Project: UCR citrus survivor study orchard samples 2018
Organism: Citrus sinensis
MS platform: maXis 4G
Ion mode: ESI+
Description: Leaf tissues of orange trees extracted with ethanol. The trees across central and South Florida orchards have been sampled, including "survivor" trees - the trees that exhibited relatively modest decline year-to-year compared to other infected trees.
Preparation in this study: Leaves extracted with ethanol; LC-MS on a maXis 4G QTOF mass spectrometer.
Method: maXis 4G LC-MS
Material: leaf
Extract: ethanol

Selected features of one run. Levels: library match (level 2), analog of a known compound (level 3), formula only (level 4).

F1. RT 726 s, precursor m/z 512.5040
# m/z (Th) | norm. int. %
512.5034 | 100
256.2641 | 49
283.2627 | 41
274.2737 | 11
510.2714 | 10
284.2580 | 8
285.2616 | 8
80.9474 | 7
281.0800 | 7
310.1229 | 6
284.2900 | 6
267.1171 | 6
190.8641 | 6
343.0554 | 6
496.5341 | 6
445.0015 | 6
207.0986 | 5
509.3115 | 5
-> Ion formula C32H66NO3+; adduct and structure open.

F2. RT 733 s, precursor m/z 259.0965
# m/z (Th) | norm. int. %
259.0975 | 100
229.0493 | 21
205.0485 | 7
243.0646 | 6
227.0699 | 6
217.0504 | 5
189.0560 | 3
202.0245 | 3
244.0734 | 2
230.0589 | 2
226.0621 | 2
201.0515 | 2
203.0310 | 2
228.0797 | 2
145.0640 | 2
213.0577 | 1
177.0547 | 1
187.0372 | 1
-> Ion formula C15H15O4+; adduct and structure open.

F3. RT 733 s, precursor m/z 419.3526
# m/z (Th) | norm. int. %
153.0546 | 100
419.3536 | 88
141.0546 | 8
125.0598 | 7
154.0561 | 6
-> Ion C27H47O3+, likely [M+H]+ of C27H46O3; structure open.
Possible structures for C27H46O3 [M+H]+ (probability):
CCCCCCCCCCCCCCCCCCCCC1=CC(=O)C=C(OC)C1=O (in silico): 8%
COc1c(O)cc(O)cc1CCC(C)CCCC(C)CCCC(C)CCC=C(C)C: 4%
not listed: 88%

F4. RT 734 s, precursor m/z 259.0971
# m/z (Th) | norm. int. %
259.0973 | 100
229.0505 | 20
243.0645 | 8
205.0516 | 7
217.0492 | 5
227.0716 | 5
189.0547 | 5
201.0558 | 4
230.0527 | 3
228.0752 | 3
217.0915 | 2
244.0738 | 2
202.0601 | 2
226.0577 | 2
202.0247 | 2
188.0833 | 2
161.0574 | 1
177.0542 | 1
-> Ion formula C15H15O4+; adduct and structure open. Possibly formed in the source.

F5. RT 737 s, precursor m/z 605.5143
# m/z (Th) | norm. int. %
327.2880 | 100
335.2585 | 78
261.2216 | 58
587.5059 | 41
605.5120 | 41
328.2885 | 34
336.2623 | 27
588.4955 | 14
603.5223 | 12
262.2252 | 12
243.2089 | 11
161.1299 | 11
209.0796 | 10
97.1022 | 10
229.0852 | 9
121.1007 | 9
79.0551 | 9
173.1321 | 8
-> Ion C38H69O5+, likely [M+H]+ of C38H68O5; structure open.

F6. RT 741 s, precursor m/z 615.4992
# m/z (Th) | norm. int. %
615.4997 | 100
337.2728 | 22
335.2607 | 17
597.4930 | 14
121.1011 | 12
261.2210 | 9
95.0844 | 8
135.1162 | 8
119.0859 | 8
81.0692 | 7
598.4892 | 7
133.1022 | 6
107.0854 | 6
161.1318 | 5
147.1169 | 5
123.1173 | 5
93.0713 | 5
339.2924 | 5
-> Ion formula probably C39H67O5+.

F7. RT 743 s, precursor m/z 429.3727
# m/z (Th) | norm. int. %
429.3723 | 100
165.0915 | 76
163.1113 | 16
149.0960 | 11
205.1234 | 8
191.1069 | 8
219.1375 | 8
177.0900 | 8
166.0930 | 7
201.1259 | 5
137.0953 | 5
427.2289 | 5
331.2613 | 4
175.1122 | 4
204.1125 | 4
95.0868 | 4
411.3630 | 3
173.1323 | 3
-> Ion formula C29H49O2+; adduct and structure open.

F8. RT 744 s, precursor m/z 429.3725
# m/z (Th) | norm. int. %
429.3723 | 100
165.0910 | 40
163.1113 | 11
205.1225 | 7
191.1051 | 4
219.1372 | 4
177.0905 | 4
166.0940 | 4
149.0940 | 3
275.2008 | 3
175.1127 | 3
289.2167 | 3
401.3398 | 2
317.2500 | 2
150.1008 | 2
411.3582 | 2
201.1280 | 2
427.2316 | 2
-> Ion formula C29H49O2+; adduct and structure open.

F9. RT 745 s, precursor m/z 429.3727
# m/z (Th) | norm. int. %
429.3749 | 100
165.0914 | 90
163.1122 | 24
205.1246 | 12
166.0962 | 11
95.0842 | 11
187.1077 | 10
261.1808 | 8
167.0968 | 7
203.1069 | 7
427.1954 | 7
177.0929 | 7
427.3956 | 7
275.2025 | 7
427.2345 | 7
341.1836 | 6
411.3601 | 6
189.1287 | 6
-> Ion formula C29H49O2+; adduct and structure open.

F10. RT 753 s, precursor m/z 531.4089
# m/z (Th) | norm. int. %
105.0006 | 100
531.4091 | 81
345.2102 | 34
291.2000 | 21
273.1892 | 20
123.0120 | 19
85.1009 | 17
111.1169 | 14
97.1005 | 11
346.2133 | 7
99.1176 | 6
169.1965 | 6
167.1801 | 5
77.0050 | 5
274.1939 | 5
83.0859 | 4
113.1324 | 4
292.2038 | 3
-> Level 2: C30H58O5S | [M+H]+ | CCCCCCCCCCCCOC(=O)CCSCCC(=O)OCCCCCCC(O)CCCCC Chain, branch and double-bond positions are not determined.

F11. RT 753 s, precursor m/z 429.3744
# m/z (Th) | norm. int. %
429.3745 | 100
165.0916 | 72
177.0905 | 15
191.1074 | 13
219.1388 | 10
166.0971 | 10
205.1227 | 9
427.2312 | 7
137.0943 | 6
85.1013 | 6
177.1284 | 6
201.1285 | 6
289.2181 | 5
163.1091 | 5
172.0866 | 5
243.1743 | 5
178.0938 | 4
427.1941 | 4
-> Ion formula C29H49O2+; adduct and structure open.

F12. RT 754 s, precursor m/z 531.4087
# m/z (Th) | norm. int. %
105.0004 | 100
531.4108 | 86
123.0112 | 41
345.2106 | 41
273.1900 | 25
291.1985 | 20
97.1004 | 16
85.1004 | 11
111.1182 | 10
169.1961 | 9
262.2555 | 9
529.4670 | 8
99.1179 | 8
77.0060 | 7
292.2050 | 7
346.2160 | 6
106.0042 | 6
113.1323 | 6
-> Level 2: C30H58O5S | [M+H]+ | CCCCCCCCCCCCOC(=O)CCSCCC(=O)OCCCCCCC(O)CCCCC The spectrum does not place double bonds or branches.
